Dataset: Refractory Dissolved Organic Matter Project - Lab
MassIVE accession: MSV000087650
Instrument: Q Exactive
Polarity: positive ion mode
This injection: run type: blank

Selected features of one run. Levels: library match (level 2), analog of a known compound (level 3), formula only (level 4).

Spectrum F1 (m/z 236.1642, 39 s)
236.164 100 precursor
177.090 25 C11H13O2+ (loss of C3H9N)
177.054 7
100.112 5 C6H14N+ (loss of C8H8O2)
86.096 5 C5H12N+ (loss of C9H10O2)
147.079 4 C10H11O+ (loss of C4H11NO)
135.044 2 C8H7O2+ (loss of C6H15N)
86.059 2 C4H8NO+ (loss of C10H14O)
87.043 1 C4H7O2+ (loss of C10H15N)
91.053 1 C7H7+ (loss of C7H15NO2)
101.119 1
199.989 1
144.101 1
218.151 1
Interpretation: Ion formula C14H22NO2+; adduct and structure open.

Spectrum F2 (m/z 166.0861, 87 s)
120.080 100 C8H10N+ (loss of CH2O2)
166.086 37 precursor
142.967 22
138.055 5 C7H8NO2+ (loss of C2H4)
131.049 5 C9H7O+ (loss of H2O + NH3)
Interpretation: Ion formula C9H12NO2+; adduct and structure open.

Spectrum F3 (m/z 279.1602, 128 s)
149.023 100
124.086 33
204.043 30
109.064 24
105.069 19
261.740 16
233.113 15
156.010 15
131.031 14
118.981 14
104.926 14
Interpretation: Unknown.

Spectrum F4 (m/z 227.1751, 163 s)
227.175 100 precursor
100.112 70 C6H14N+ (loss of C6H9NO2)
209.164 40 C12H21N2O+ (loss of H2O)
197.831 3
70.105 2
114.966 2
84.868 2
95.965 2
Interpretation: Ion formula C12H23N2O2+; adduct and structure open.

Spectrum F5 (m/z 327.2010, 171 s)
89.059 100 C4H9O2+ (*CCOCCO)
133.085 89 C6H13O3+ (*CCOCCOCCO)
177.112 14 C8H17O4+ (*CCOCCOCCOCCO)
107.070 8 C4H11O3+ (*OCCOCCO)
327.202 5 precursor
151.096 4
283.176 3
87.044 3
195.122 3
Interpretation: heptaethylene glycol, OCCOCCOCCOCCOCCOCCOCCO; C14H30O8, [M+H]+. No standard was run. Likely class: Organooxygen compounds.
Chance of each structure for C14H30O8 [M+H]+: heptaethylene glycol, OCCOCCOCCOCCOCCOCCOCCO (97%) | none of these (3%)

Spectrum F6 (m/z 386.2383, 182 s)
103.039 100 C4H7O3+
133.086 91 C6H13O3+
89.059 46 C4H9O2+
341.180 32 C14H29O9+ (loss of C2H7N)
147.065 30 C6H11O4+
177.112 26 C8H17O4+
131.070 23 C6H11O3+
175.096 19 C8H15O4+
87.044 17 C4H7O2+
207.122 15 C9H19O5+ (loss of C7H17NO4)
235.117 11
163.096 11 C7H15O4+
107.070 10 C4H11O3+
209.139 9 C9H21O5+ (loss of C7H15NO4)
191.090 9 C8H15O5+ (loss of C8H21NO4)
295.177 9
121.086 8 C5H13O3+
313.185 6 C13H29O8+ (loss of C3H7NO)
219.122 6
239.148 5 C10H23O6+ (loss of C6H13NO3)
283.174 5 C12H27O7+ (loss of C4H9NO2)
103.075 5 C5H11O2+
Interpretation: Likely formula C16H32O9 ([M+NH4]+, ion C16H36NO9+).
Chance of each structure for C16H32O9 [M+NH4]+: CCOC(=O)COCCOCCOCCOCCOCCOCCO (14%) | none of these (86%)

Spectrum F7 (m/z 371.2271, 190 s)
89.059 100 C4H9O2+
133.086 77 C6H13O3+
177.112 13 C8H17O4+ (loss of C8H18O5)
107.070 10 C4H11O3+
87.043 4
Interpretation: Ion formula C16H35O9+; adduct and structure open. Likely class: Organooxygen compounds.

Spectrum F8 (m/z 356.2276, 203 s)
117.054 100 C5H9O3+
133.086 28 C6H13O3+
89.060 21 C4H9O2+
161.080 18 C7H13O4+ (loss of C8H21NO4)
311.172 15
177.112 12 C8H17O4+ (loss of C7H17NO4)
356.228 9 precursor
131.070 8 C6H11O3+
175.096 7 C8H15O4+ (loss of C7H19NO4)
103.039 7 C4H7O3+
185.031 7
87.044 7 C4H7O2+
133.858 5
302.357 5
70.910 5
60.041 4
89.964 4
107.105 4
107.902 4
261.061 4
165.994 4
91.113 4
Interpretation: Likely formula C15H30O8 ([M+NH4]+, ion C15H34NO8+).
Chance of each structure for C15H30O8 [M+NH4]+: CCOCCOCCOCCOCCOCCOCC(=O)OC (30%) | CCOC(=O)CCOCCOCCOCCOCCOCCO (4%) | none of these (66%)

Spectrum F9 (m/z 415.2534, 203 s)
89.059 100 C4H9O2+ (*CCOCCO)
133.085 83 C6H13O3+ (*CCOCCOCCO)
177.112 12 C8H17O4+ (*CCOCCOCCOCCO)
107.070 11 C4H11O3+ (*OCCOCCO)
87.043 8 C4H7O2+
Interpretation: Nonaethylene glycol, OCCOCCOCCOCCOCCOCCOCCOCCOCCO; C18H38O10, [M+H]+. No standard was run. Likely class: Organooxygen compounds.
Chance of each structure for C18H38O10 [M+H]+: Nonaethylene glycol, OCCOCCOCCOCCOCCOCCOCCOCCOCCO (92%) | none of these (8%)

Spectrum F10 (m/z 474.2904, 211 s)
103.038 100 C4H7O3+
133.085 91 C6H13O3+
89.059 57 C4H9O2+
177.112 26 C8H17O4+
147.065 23 C6H11O4+
87.044 22 C4H7O2+
131.070 20 C6H11O3+
175.096 16 C8H15O4+
107.070 9 C4H11O3+
207.123 9 C9H19O5+
163.096 8 C7H15O4+
235.117 6 C10H19O6+
191.091 6 C8H15O5+
429.236 4
Interpretation: Likely formula C20H40O11 ([M+NH4]+, ion C20H44NO11+).
Chance of each structure for C20H40O11 [M+NH4]+: CCOC(=O)COCCOCCOCCOCCOCCOCCOCCOCCO (in silico) (19%) | none of these (81%)

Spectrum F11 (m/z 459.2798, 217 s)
89.059 100 C4H9O2+ (*CCOCCO)
133.086 79 C6H13O3+ (*CCOCCOCCO)
177.112 12 C8H17O4+ (*CCOCCOCCOCCO)
107.070 9 C4H11O3+ (*OCCOCCO)
87.044 7 C4H7O2+
131.070 3
Interpretation: decaethylene glycol, OCCOCCOCCOCCOCCOCCOCCOCCOCCOCCO; C20H42O11, [M+H]+. No standard was run. Likely class: Organooxygen compounds.
Chance of each structure for C20H42O11 [M+H]+: decaethylene glycol, OCCOCCOCCOCCOCCOCCOCCOCCOCCOCCO (91%) | none of these (9%)

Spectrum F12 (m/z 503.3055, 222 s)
89.059 100 C4H9O2+ (*CCOCCO)
133.085 80 C6H13O3+ (*CCOCCOCCO)
177.112 12 C8H17O4+ (*CCOCCOCCOCCO)
107.070 9 C4H11O3+ (*OCCOCCO)
87.044 9 C4H7O2+
131.070 3 C6H11O3+
Interpretation: Level 2: undecaethylene glycol | C22H46O12 | [M+H]+ | OCCOCCOCCOCCOCCOCCOCCOCCOCCOCCOCCO. Compound class: Organic oxygen compounds > Organooxygen compounds.

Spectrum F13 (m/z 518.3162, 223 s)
103.038 100 C4H7O3+
133.085 78 C6H13O3+
89.059 54 C4H9O2+
177.111 23 C8H17O4+
87.044 21 C4H7O2+
147.064 17 C6H11O4+
131.070 17 C6H11O3+
175.096 12 C8H15O4+
163.096 8 C7H15O4+
207.123 8 C9H19O5+
191.091 7 C8H15O5+
107.069 6 C4H11O3+
235.116 5 C10H19O6+
473.261 4
219.120 3
518.315 3 precursor
103.075 3
121.085 3
Interpretation: Likely formula C22H44O12 ([M+NH4]+, ion C22H48NO12+). Likely class: Carboxylic acids and derivatives.
Chance of each structure for C22H44O12 [M+NH4]+: CCOC(=O)COCCOCCOCCOCCOCCOCCOCCOCCOCCO (in silico) (20%) | COC(=O)CCOCCOCCOCCOCCOCCOCCOCCOCCOCCO (3%) | none of these (77%)

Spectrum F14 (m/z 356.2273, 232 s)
87.044 100 C4H7O2+
133.085 93 C6H13O3+
89.059 85 C4H9O2+
131.070 76 C6H11O3+
175.096 53 C8H15O4+ (loss of C7H19NO4)
356.227 37 precursor
177.111 36 C8H17O4+ (loss of C7H17NO4)
103.075 13 C5H11O2+
253.164 13 C11H25O6+ (loss of C4H9NO2)
219.122 12
107.070 10 C4H11O3+
163.096 9 C7H15O4+ (loss of C8H19NO4)
339.200 8 C15H31O8+ (loss of NH3)
193.107 7 C8H17O5+ (loss of C7H17NO3)
147.101 5 C7H15O3+
221.138 4 C10H21O5+ (loss of C5H13NO3)
327.203 4
165.112 3
209.138 3
59.049 3
Interpretation: Likely formula C15H30O8 ([M+NH4]+, ion C15H34NO8+).
Chance of each structure for C15H30O8 [M+NH4]+: COCCOCCOCCOCCOCCOCCC(=O)OC (40%) | COCCOCCOCCOCCOCCOCCOCC=O (4%) | none of these (56%)

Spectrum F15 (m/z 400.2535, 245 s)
87.044 100 C4H7O2+
133.085 94 C6H13O3+
89.059 74 C4H9O2+
131.070 65 C6H11O3+
175.096 48 C8H15O4+
177.111 23 C8H17O4+
400.254 15 precursor
219.122 12 C10H19O5+ (loss of C7H19NO4)
103.075 11 C5H11O2+
107.070 7 C4H11O3+
147.101 7 C7H15O3+
193.107 7 C8H17O5+
297.193 4
221.140 4
113.059 4
207.123 4
383.233 4
163.095 3
151.096 3
Interpretation: Likely formula C17H34O9 ([M+NH4]+, ion C17H38NO9+).
Chance of each structure for C17H34O9 [M+NH4]+: COCCOCCOCCOCCOCCOCCOCCC(=O)OC (30%) | none of these (70%)

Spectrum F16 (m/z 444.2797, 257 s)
87.044 100 C4H7O2+
133.085 87 C6H13O3+
89.059 69 C4H9O2+
131.070 55 C6H11O3+
175.096 44 C8H15O4+
177.112 23 C8H17O4+
219.122 15 C10H19O5+
444.278 11 precursor
103.075 11 C5H11O2+
107.070 8 C4H11O3+
113.060 6 C6H9O2+
193.107 6 C8H17O5+
221.138 4 C10H21O5+
147.101 4 C7H15O3+
157.085 4 C8H13O3+
Interpretation: Likely formula C19H38O10 ([M+NH4]+, ion C19H42NO10+).
Chance of each structure for C19H38O10 [M+NH4]+: COCCOCCOCCOCCOCCOCCOCCOCCC(=O)OC (14%) | OCCOCCOCCOCCOCCOCCOCCOCCOCC1CO1 (5%) | none of these (81%)

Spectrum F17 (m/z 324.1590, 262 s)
324.159 100 precursor
237.090 50 C16H13O2+ (loss of C4H9NO)
265.086 45 C17H13O3+ (loss of C3H9N)
221.096 15 C16H13O+ (loss of C4H9NO2)
219.078 4
265.122 3 C18H17O2+ (loss of C2H5NO)
301.069 3
281.002 3
114.001 2
51.901 2
58.065 2 C3H8N+
128.851 2
Interpretation: Ion formula C20H22NO3+; adduct and structure open.

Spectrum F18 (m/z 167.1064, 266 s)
167.106 100 precursor
149.095 77 C10H13O+ (loss of H2O)
107.085 39 C8H11+ (loss of C2H4O2)
121.100 16 C9H13+ (loss of CH2O2)
131.085 16 C10H11+ (loss of 2 H2O)
109.064 11 C7H9O+ (loss of C3H6O)
93.069 8 C7H9+ (loss of C3H6O2)
143.967 6
149.059 6
139.111 5 C9H15O+ (loss of CO)
105.069 5 C8H9+ (loss of C2H6O2)
125.095 4 C8H13O+ (loss of C2H2O)
121.064 4 C8H9O+ (loss of C2H6O)
79.054 4 C6H7+ (loss of C4H8O2)
140.974 3
125.071 3
86.081 2
97.064 2
Interpretation: Ion formula C10H15O2+; adduct and structure open.

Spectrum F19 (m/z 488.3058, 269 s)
87.044 100 C4H7O2+
133.086 78 C6H13O3+
89.059 72 C4H9O2+
131.070 50 C6H11O3+
175.096 37 C8H15O4+
177.112 22 C8H17O4+
219.123 11
103.075 9 C5H11O2+
107.070 8 C4H11O3+
147.102 6 C7H15O3+
488.310 6 precursor
113.060 5 C6H9O2+
157.086 5 C8H13O3+
424.039 3
467.193 3
209.140 3
193.107 3
134.075 3
Interpretation: Likely formula C21H42O11 ([M+NH4]+, ion C21H46NO11+).
Chance of each structure: OCCOCCOCCOCCOCCOCCOCCOCCOCCOCC1CO1 as [M+NH4]+ (12%) | COCCOCCOCCOCCOCCOCCOCCOCCOCCC(=O)OC as [M+NH4]+ (9%) | NCOCCOCCOCCOCCOCCOCCOCCOCCOCCOCCO as [M+H]+ (5%) | none of these (74%)

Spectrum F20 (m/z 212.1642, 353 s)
212.164 100 precursor
166.159 38 C11H20N+ (loss of CH2O2)
149.132 35 C11H17+ (loss of CH5NO2)
184.169 19 C11H22NO+ (loss of CO)
167.143 16 C11H19O+ (loss of CH3NO)
159.117 7 C12H15+ (loss of 2 H2O + NH3)
194.153 6 C12H20NO+ (loss of H2O)
83.085 6 C6H11+ (loss of C6H11NO2)
93.069 5 C7H9+ (loss of C5H13NO2)
81.070 5 C6H9+ (loss of C6H13NO2)
177.126 4 C12H17O+ (loss of H2O + NH3)
97.064 4 C6H9O+ (loss of C6H13NO)
121.100 4 C9H13+ (loss of C3H9NO2)
111.080 4 C7H11O+ (loss of C5H11NO)
100.075 4 C5H10NO+ (loss of C7H12O)
107.085 3 C8H11+ (loss of C4H11NO2)
95.085 3 C7H11+ (loss of C5H11NO2)
195.136 3 C12H19O2+ (loss of NH3)
114.091 3 C6H12NO+ (loss of C6H10O)
128.106 3 C7H14NO+ (loss of C5H8O)
125.095 2 C8H13O+ (loss of C4H9NO)
125.132 2 C9H17+ (loss of C3H5NO2)
Interpretation: Ion formula C12H22NO2+; adduct and structure open.

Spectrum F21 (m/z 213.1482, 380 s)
195.137 100 C12H19O2+ (loss of H2O)
177.127 89 C12H17O+ (loss of 2 H2O)
213.146 82 precursor
119.085 55 C9H11+ (loss of C3H10O3)
135.116 44 C10H15+ (loss of C2H6O3)
159.116 28 C12H15+ (loss of 3 H2O)
149.132 27 C11H17+ (loss of CH2O2 + H2O)
133.100 19 C10H13+ (loss of C2H8O3)
111.080 19 C7H11O+ (loss of C5H10O2)
153.126 14 C10H17O+ (loss of C2H4O2)
137.095 11 C9H13O+ (loss of C3H8O2)
97.064 11 C6H9O+ (loss of C6H12O2)
85.064 8 C5H9O+ (loss of C7H12O2)
91.054 7 C7H7+ (loss of C5H14O3)
93.069 6 C7H9+ (loss of C5H12O3)
81.069 6 C6H9+ (loss of C6H12O3)
70.040 5
95.048 5 C6H7O+ (loss of C6H14O2)
123.940 4
70.079 4
104.073 4
Interpretation: Likely formula C12H20O3 ([M+H]+, ion C12H21O3+).

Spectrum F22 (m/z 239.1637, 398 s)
239.163 100 precursor
221.153 95 C14H21O2+ (loss of H2O)
95.049 24 C6H7O+ (loss of C8H16O2)
185.132 9 C14H17+ (loss of 3 H2O)
161.132 8 C12H17+ (loss of C2H6O3)
163.111 8 C11H15O+ (loss of C3H8O2)
179.142 7 C12H19O+ (loss of C2H4O2)
203.143 7 C14H19O+ (loss of 2 H2O)
145.101 6 C11H13+ (loss of C3H10O3)
159.117 6 C12H15+ (loss of C2H8O3)
93.069 6 C7H9+ (loss of C7H14O3)
107.085 5 C8H11+ (loss of C6H12O3)
97.065 5 C6H9O+ (loss of C8H14O2)
89.059 5
121.100 5 C9H13+ (loss of C5H10O3)
109.064 4 C7H9O+ (loss of C7H14O2)
81.070 4 C6H9+ (loss of C8H14O3)
119.085 4
133.086 4
133.101 4
143.085 4
105.070 3
Interpretation: Ion formula C14H23O3+; adduct and structure open.

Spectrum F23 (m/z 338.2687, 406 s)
338.268 100 precursor
174.148 22 C9H20NO2+ (loss of C11H16O)
320.258 15 C20H34NO2+ (loss of H2O)
156.138 6 C9H18NO+ (loss of C11H18O2)
110.866 1
119.954 1
126.151 1
240.008 1
140.007 1
188.037 1
76.909 1
294.977 1
91.035 1
Interpretation: Ion formula C20H36NO3+; adduct and structure open.

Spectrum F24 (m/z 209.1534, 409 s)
209.153 100 precursor
149.132 24 C11H17+ (loss of C2H4O2)
191.142 23 C13H19O+ (loss of H2O)
181.097 13
151.111 12 C10H15O+ (loss of C3H6O)
133.101 12 C10H13+ (loss of C3H8O2)
137.096 10 C9H13O+ (loss of C4H8O)
173.131 7 C13H17+ (loss of 2 H2O)
123.080 6 C8H11O+ (loss of C5H10O)
135.080 5 C9H11O+ (loss of C4H10O)
147.116 4 C11H15+ (loss of C2H6O2)
85.065 4 C5H9O+ (loss of C8H12O)
149.096 4 C10H13O+ (loss of C3H8O)
93.070 4 C7H9+ (loss of C6H12O2)
163.111 4 C11H15O+ (loss of C2H6O)
163.147 3 C12H19+ (loss of CH2O2)
131.085 3 C10H11+ (loss of C3H10O2)
109.065 3 C7H9O+ (loss of C6H12O)
97.065 3 C6H9O+ (loss of C7H12O)
111.080 3 C7H11O+ (loss of C6H10O)
119.086 3 C9H11+ (loss of C4H10O2)
95.049 3 C6H7O+ (loss of C7H14O)
Interpretation: Ion formula C13H21O2+; adduct and structure open.

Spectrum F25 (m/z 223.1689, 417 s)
223.169 100 precursor
147.116 27 C11H15+ (loss of C3H8O2)
107.085 13 C8H11+ (loss of C6H12O2)
163.148 9 C12H19+ (loss of C2H4O2)
187.148 6 C14H19+ (loss of 2 H2O)
95.085 6 C7H11+ (loss of C7H12O2)
81.069 5 C6H9+ (loss of C8H14O2)
97.064 4 C6H9O+ (loss of C8H14O)
145.101 4 C11H13+ (loss of C3H10O2)
121.101 3 C9H13+ (loss of C5H10O2)
105.069 3 C8H9+ (loss of C6H14O2)
205.158 3 C14H21O+ (loss of H2O)
93.069 3 C7H9+ (loss of C7H14O2)
123.117 3 C9H15+ (loss of C5H8O2)
135.117 3 C10H15+ (loss of C4H8O2)
165.127 3 C11H17O+ (loss of C3H6O)
111.080 2 C7H11O+ (loss of C7H12O)
71.049 2 C4H7O+ (loss of C10H16O)
85.064 2 C5H9O+ (loss of C9H14O)
109.101 2 C8H13+ (loss of C6H10O2)
125.096 2 C8H13O+ (loss of C6H10O)
119.085 2 C9H11+ (loss of C5H12O2)
Interpretation: Ion formula C14H23O2+; adduct and structure open.
